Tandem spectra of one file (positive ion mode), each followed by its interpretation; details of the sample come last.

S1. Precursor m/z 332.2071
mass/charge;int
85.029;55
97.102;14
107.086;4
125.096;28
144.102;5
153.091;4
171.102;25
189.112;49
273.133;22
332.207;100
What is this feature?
CAR 9:1;O2, C16H29NO6, [M+H]+; acylcarnitine by its class-specific fragments. RT 233 s.
Peak formulas, by exact mass: m/z 332.207 C16H30NO6+ precursor; m/z 273.133 C13H21O6+ (C3H9N lost); m/z 189.112 C9H17O4+ (C7H13NO2 lost); m/z 171.102 C9H15O3+ (C7H15NO3 lost); m/z 153.091 C9H13O2+ (C7H17NO4 lost); m/z 144.102 C7H14NO2+ (C9H16O4 lost); m/z 125.096 C8H13O+; m/z 107.086 C8H11+; m/z 97.102 C7H13+; m/z 85.029 C4H5O2+

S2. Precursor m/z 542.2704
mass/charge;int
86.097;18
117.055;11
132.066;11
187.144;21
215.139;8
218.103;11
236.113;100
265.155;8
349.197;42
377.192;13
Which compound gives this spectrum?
C25H40N3O10+; most likely C25H39N3O10 as [M+H]+. No structure assigned. (p = 0.98). RT 233 s.
Chance of each structure for C25H39N3O10 [M+H]+: 0.08 CCC(C)C(NC(=O)C(NCC(=O)C(O)C(O)C(O)CO)C(C)O)C(=O)NC(Cc1ccccc1)C(=O)O (in silico); 0.07 CC(C)CC(NC(=O)C(NCC(=O)C(O)C(O)C(O)CO)C(C)O)C(=O)NC(Cc1ccccc1)C(=O)O (in silico); 0.85 other
Peak formulas, by exact mass: m/z 377.192 C16H29N2O8+ (C9H11NO2 lost); m/z 349.197 C15H29N2O7+ (C10H11NO3 lost); m/z 265.155 C14H21N2O3+; m/z 236.113 C9H18NO6+; m/z 218.103 C9H16NO5+; m/z 215.139 C10H19N2O3+; m/z 187.144 C9H19N2O2+; m/z 132.066 C5H10NO3+; m/z 117.055 C5H9O3+; m/z 86.097 C5H12N+

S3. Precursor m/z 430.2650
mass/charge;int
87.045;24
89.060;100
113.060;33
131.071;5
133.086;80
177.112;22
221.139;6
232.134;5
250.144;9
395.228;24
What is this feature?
C18H40NO10+; most likely C18H36O10 as [M+NH4]+. No structure assigned. (p = 0.96). RT 235 s.
Chance of each structure for C18H36O10 [M+NH4]+: 0.08 O=C(O)CCCOCCOCCOCCOCCOCCOCCOCCO (in silico); 0.08 COC(=O)CCOCCOCCOCCOCCOCCOCCOCCO; 0.04 O=CCOCCOCCOCCOCCOCCOCCOCCOCCO (in silico); 0.80 other
Peak formulas, by exact mass: m/z 395.228 C18H35O9+ (H2O + NH3 lost); m/z 232.134 C14H18NO2+ (C4H22O8 lost); m/z 221.139 C10H21O5+; m/z 177.112 C8H17O4+; m/z 133.086 C6H13O3+; m/z 131.071 C6H11O3+; m/z 113.060 C6H9O2+; m/z 89.060 C4H9O2+; m/z 87.045 C4H7O2+

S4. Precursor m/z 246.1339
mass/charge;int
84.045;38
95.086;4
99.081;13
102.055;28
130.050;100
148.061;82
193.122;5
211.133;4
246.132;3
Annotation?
C11H19NO5, seen as [M+H]+. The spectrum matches Glu-C6:0, N(C(=O)CCCCC)C(CCC(=O)O)C(=O)O (MSI level 2). RT 235 s.
Peak formulas, by exact mass: m/z 246.132 C11H20NO5+ precursor; m/z 148.061 C5H10NO4+ (*NC(CCC(=O)O)C(=O)O); m/z 130.050 C5H8NO3+ (C6H12O2 lost); m/z 102.055 C4H8NO2+ (C7H12O3 lost); m/z 99.081 C6H11O+ (*C(=O)CCCCC); m/z 84.045 C4H6NO+ (C7H14O4 lost)

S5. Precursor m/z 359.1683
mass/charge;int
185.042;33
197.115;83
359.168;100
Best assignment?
C15H28NaO8+; most likely C15H28O8 as [M+Na]+. No structure assigned. (p = 0.99). RT 236 s.
Peak formulas, by exact mass: m/z 359.168 C15H28NaO8+ precursor; m/z 197.115 C9H18NaO3+ (C6H10O5 lost); m/z 185.042 C6H10NaO5+ (C9H18O3 lost)

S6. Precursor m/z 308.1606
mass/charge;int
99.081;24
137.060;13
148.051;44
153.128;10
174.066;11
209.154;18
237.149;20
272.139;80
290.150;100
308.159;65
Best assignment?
C15H22N3O4+; most likely C15H21N3O4 as [M+H]+. No structure assigned. (p = 0.83). RT 236 s.
Peak formulas, by exact mass: m/z 308.159 C15H22N3O4+ precursor; m/z 290.150 C15H20N3O3+ (H2O lost); m/z 272.139 C15H18N3O2+ (2 H2O lost); m/z 237.149 C14H21O3+ (CHN3O lost); m/z 209.154 C13H21O2+ (C2HN3O2 lost); m/z 174.066 C9H8N3O+ (C6H14O3 lost); m/z 153.128 C10H17O+ (C5H5N3O3 lost); m/z 148.051 C7H6N3O+ (C8H16O3 lost); m/z 137.060 C8H9O2+ (C7H13N3O2 lost); m/z 99.081 C6H11O+

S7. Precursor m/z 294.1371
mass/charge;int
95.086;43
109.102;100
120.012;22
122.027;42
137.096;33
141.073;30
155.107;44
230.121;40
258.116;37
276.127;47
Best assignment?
C12H24NO5S+; most likely C12H23NO5S as [M+H]+. No structure assigned. (p = 0.96). RT 237 s.
Chance of each structure for C12H23NO5S [M+H]+: 0.08 CCCCCC(O)C(CC(=O)O)SCC(N)C(=O)O (in silico); 0.03 CCCCC(O)CC(CC(=O)O)SCC(N)C(=O)O (in silico); 0.89 other
Peak formulas, by exact mass: m/z 276.127 C12H22NO4S+ (H2O lost); m/z 258.116 C12H20NO3S+ (2 H2O lost); m/z 230.121 C11H20NO2S+ (CH2O2 + H2O lost); m/z 155.107 C9H15O2+ (C3H9NO3S lost); m/z 141.073 C8H13S+ (C4H11NO5 lost); m/z 137.096 C9H13O+ (C3H11NO4S lost); m/z 122.027 C3H8NO2S+ (C9H16O3 lost); m/z 120.012 C3H6NO2S+ (C9H18O3 lost); m/z 109.102 C8H13+ (C4H11NO5S lost); m/z 95.086 C7H11+ (C5H13NO5S lost)

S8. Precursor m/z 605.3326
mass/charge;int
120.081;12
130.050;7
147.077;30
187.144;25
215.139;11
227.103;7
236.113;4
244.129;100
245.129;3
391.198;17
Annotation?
C29H45N6O8+; most likely C29H44N6O8 as [M+H]+. No structure assigned. Class: Polypeptides. (p = 0.97). RT 237 s.
Peak formulas, by exact mass: m/z 391.198 C19H27N4O5+; m/z 244.129 C10H18N3O4+; m/z 236.113 C9H18NO6+; m/z 227.103 C10H15N2O4+; m/z 215.139 C10H19N2O3+; m/z 187.144 C9H19N2O2+; m/z 147.077 C5H11N2O3+; m/z 130.050 C5H8NO3+; m/z 120.081 C8H10N+

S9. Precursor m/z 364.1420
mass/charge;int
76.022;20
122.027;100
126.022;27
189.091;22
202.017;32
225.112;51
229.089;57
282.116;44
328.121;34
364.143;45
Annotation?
C15H26NO7S+; most likely C15H25NO7S as [M+H]+. No structure assigned. Class: Carboxylic acids and derivatives. (p = 0.96). RT 238 s.
Peak formulas, by exact mass: m/z 364.143 C15H26NO7S+ precursor; m/z 328.121 C15H22NO5S+ (2 H2O lost); m/z 282.116 C14H20NO3S+ (CH6O4 lost); m/z 229.089 C11H17O3S+ (C4H9NO4 lost); m/z 225.112 C12H17O4+ (C3H9NO3S lost); m/z 202.017 C7H8NO4S+ (C8H18O3 lost); m/z 189.091 C12H13O2+ (C3H13NO5S lost); m/z 126.022 C2H8NO3S+; m/z 122.027 C3H8NO2S+; m/z 76.022 C2H6NS+

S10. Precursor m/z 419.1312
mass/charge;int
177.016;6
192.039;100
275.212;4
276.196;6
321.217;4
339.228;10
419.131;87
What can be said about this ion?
C19H24NaO9+; most likely C19H24O9 as [M+Na]+. No structure assigned. (p = 0.91). RT 241 s.
Chance of each structure for C19H24O9 [M+Na]+: 0.21 COc1cc(C(O)C(CO)Oc2c(OC)cc(O)cc2OC)cc(OC)c1O (in silico); 0.79 other
Peak formulas, by exact mass: m/z 419.131 C19H24NaO9+ precursor; m/z 192.039 C8H9NaO4+•; m/z 177.016 C7H6NaO4+

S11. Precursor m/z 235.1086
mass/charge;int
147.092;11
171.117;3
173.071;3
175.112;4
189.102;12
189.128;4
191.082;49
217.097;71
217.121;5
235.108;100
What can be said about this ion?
C12H15N2O3+; most likely C12H14N2O3 as [M+H]+. No structure assigned. (p = 0.95). RT 241 s.
Chance of each structure for C12H14N2O3 [M+H]+: 0.29 4-(2-hydroxyethyl)-6,7-dimethyl-1H-quinoxaline-2,3-dione, Cc1cc2[nH]c(=O)c(=O)n(CCO)c2cc1C; 0.71 other
Peak formulas, by exact mass: m/z 235.108 C12H15N2O3+ precursor; m/z 217.097 C12H13N2O2+ (H2O lost); m/z 191.082 C10H11N2O2+ (C2H4O lost); m/z 189.102 C11H13N2O+ (CH2O2 lost); m/z 173.071 C10H9N2O+ (C2H6O2 lost); m/z 147.092 C9H11N2+ (C3H4O3 lost)

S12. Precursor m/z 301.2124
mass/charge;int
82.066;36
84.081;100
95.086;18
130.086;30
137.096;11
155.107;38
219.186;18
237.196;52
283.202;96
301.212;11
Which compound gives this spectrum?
C15H29N2O4+; most likely C15H28N2O4 as [M+H]+. No structure assigned. (p = 0.86). RT 245 s.
Peak formulas, by exact mass: m/z 301.212 C15H29N2O4+ precursor; m/z 283.202 C15H27N2O3+ (H2O lost); m/z 237.196 C14H25N2O+ (CH2O2 + H2O lost); m/z 219.186 C14H23N2+ (CH6O4 lost); m/z 155.107 C9H15O2+ (C6H14N2O2 lost); m/z 137.096 C9H13O+ (C6H16N2O3 lost); m/z 130.086 C6H12NO2+ (C9H17NO2 lost); m/z 95.086 C7H11+; m/z 84.081 C5H10N+; m/z 82.066 C5H8N+

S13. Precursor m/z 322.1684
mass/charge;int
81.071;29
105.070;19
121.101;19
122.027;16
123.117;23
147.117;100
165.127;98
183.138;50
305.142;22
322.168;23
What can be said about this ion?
C14H28NO5S+; most likely C14H27NO5S as [M+H]+. No structure assigned. (p = 0.97). RT 245 s.
Peak formulas, by exact mass: m/z 322.168 C14H28NO5S+ precursor; m/z 305.142 C14H25O5S+ (NH3 lost); m/z 183.138 C11H19O2+ (C3H9NO3S lost); m/z 165.127 C11H17O+ (C3H11NO4S lost); m/z 147.117 C11H15+ (C3H13NO5S lost); m/z 123.117 C9H15+ (C5H13NO5S lost); m/z 122.027 C3H8NO2S+; m/z 121.101 C9H13+; m/z 105.070 C8H9+; m/z 81.071 C6H9+

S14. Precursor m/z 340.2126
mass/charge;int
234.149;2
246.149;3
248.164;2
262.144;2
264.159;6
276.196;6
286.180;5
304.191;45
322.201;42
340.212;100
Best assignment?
C18H30NO5+; most likely C18H29NO5 as [M+H]+. No structure assigned. (p = 0.97). RT 245 s.
Peak formulas, by exact mass: m/z 340.212 C18H30NO5+ precursor; m/z 322.201 C18H28NO4+ (H2O lost); m/z 304.191 C18H26NO3+ (2 H2O lost); m/z 286.180 C18H24NO2+ (3 H2O lost); m/z 276.196 C17H26NO2+ (CH2O2 + H2O lost); m/z 264.159 C15H22NO3+ (C3H8O2 lost); m/z 262.144 C15H20NO3+ (C3H10O2 lost); m/z 246.149 C15H20NO2+ (C3H10O3 lost); m/z 234.149 C14H20NO2+ (C4H10O3 lost)

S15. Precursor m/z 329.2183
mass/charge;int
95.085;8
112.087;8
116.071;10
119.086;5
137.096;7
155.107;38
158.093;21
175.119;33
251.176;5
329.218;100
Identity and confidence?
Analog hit: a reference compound | CCCC=CC(=O)NC(CCCNC(=N)N)C(=O)O | [M+H]+ | delta +58.0419 | +C3H6O. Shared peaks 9, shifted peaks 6. Formula C15H28N4O4, [M+H]+. Treat the relationship as a lead only. RT 245 s.
Peak formulas, by exact mass: m/z 329.218 C15H29N4O4+ precursor; m/z 251.176 C14H23N2O2+ (CH6N2O2 lost); m/z 175.119 C6H15N4O2+ (C9H14O2 lost); m/z 158.093 C6H12N3O2+ (C9H17NO2 lost); m/z 155.107 C9H15O2+ (C6H14N4O2 lost); m/z 137.096 C9H13O+ (C6H16N4O3 lost); m/z 116.071 C5H10NO2+; m/z 112.087 C5H10N3+

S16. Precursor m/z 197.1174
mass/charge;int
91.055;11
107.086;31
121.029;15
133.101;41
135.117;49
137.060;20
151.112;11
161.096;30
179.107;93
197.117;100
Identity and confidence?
Level 2: Loliolide | C11H16O3 | [M+H]+ | CC1(C)CC(O)CC2(C)OC(=O)C=C12. RT 246 s.
Peak formulas, by exact mass: m/z 197.117 C11H17O3+ precursor; m/z 179.107 C11H15O2+ (H2O lost); m/z 161.096 C11H13O+ (2 H2O lost); m/z 151.112 C10H15O+ (CH2O2 lost); m/z 137.060 C8H9O2+ (C3H8O lost); m/z 135.117 C10H15+ (CH2O3 lost); m/z 133.101 C10H13+ (CH2O2 + H2O lost); m/z 107.086 C8H11+ (C3H6O3 lost); m/z 91.055 C7H7+ (C4H10O3 lost)

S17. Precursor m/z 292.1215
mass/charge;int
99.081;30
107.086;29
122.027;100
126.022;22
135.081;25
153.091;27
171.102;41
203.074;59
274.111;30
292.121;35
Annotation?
C12H22NO5S+; most likely C12H21NO5S as [M+H]+. No structure assigned. (p = 0.96). RT 247 s.
Peak formulas, by exact mass: m/z 292.121 C12H22NO5S+ precursor; m/z 274.111 C12H20NO4S+ (H2O lost); m/z 203.074 C9H15O3S+ (C3H7NO2 lost); m/z 171.102 C9H15O3+ (C3H7NO2S lost); m/z 153.091 C9H13O2+ (C3H9NO3S lost); m/z 135.081 C9H11O+ (C3H11NO4S lost); m/z 126.022 C2H8NO3S+ (C10H14O2 lost); m/z 122.027 C3H8NO2S+ (C9H14O3 lost); m/z 107.086 C8H11+ (C4H11NO5S lost); m/z 99.081 C6H11O+ (C6H11NO4S lost)

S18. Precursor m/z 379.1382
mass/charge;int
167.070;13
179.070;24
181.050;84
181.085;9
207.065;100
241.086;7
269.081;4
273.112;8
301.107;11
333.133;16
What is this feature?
C19H23O8+; most likely C19H22O8 as [M+H]+. No structure assigned. (p = 0.96). RT 247 s.
Chance of each structure for C19H22O8 [M+H]+: 0.19 COc1cc(C(=O)C(CO)c2cc(OC)c(O)c(OC)c2)cc(OC)c1O; 0.07 COc1cc(C(=O)C(CO)Oc2c(OC)cccc2OC)cc(OC)c1O; 0.74 other
Peak formulas, by exact mass: m/z 333.133 C18H21O6+ (CH2O2 lost); m/z 301.107 C17H17O5+ (C2H6O3 lost); m/z 273.112 C16H17O4+ (C3H6O4 lost); m/z 269.081 C16H13O4+ (C3H10O4 lost); m/z 241.086 C15H13O3+ (C4H10O5 lost); m/z 207.065 C11H11O4+ (C8H12O4 lost); m/z 181.050 C9H9O4+ (C10H14O4 lost); m/z 179.070 C10H11O3+; m/z 167.070 C9H11O3+

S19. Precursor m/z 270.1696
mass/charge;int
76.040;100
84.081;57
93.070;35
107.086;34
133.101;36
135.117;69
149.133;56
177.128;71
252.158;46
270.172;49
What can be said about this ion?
Ion formula C14H24NO4+; adduct and structure open. Class: Carboxylic acids and derivatives. (p = 1.00). RT 248 s.
Peak formulas, by exact mass: m/z 270.172 C14H24NO4+ precursor; m/z 177.128 C12H17O+ (C2H7NO3 lost); m/z 149.133 C11H17+ (C3H7NO4 lost); m/z 135.117 C10H15+ (C4H9NO4 lost); m/z 133.101 C10H13+ (C4H11NO4 lost); m/z 107.086 C8H11+ (C6H13NO4 lost); m/z 93.070 C7H9+ (C7H15NO4 lost); m/z 84.081 C5H10N+ (C9H14O4 lost); m/z 76.040 C2H6NO2+ (C12H18O2 lost)

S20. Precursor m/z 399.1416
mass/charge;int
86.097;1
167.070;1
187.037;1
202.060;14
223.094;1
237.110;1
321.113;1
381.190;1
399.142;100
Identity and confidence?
C20H24NaO7+; most likely C20H24O7 as [M+Na]+. No structure assigned. (p = 0.96). RT 248 s.
Chance of each structure for C20H24O7 [M+Na]+: 0.20 COc1cc(C(O)C(CO)Oc2ccc(C=CCO)cc2OC)ccc1O; 0.80 other
Peak formulas, by exact mass: m/z 399.142 C20H24NaO7+ precursor; m/z 321.113 C20H17O4+ (H7NaO3 lost); m/z 237.110 C11H18NaO4+ (C9H6O3 lost); m/z 223.094 C10H16NaO4+ (C10H8O3 lost); m/z 202.060 C10H11NaO3+•; m/z 187.037 C9H8NaO3+; m/z 167.070 C9H11O3+

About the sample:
Source: Mus musculus
MS platform: Q Exactive
Preparation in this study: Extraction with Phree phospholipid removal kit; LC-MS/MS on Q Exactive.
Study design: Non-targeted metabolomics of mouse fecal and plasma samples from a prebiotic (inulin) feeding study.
This injection: extract: Phree phospholipid removal kit; treatment: inulin prebiotic
Title: Plasma and Fecal Samples
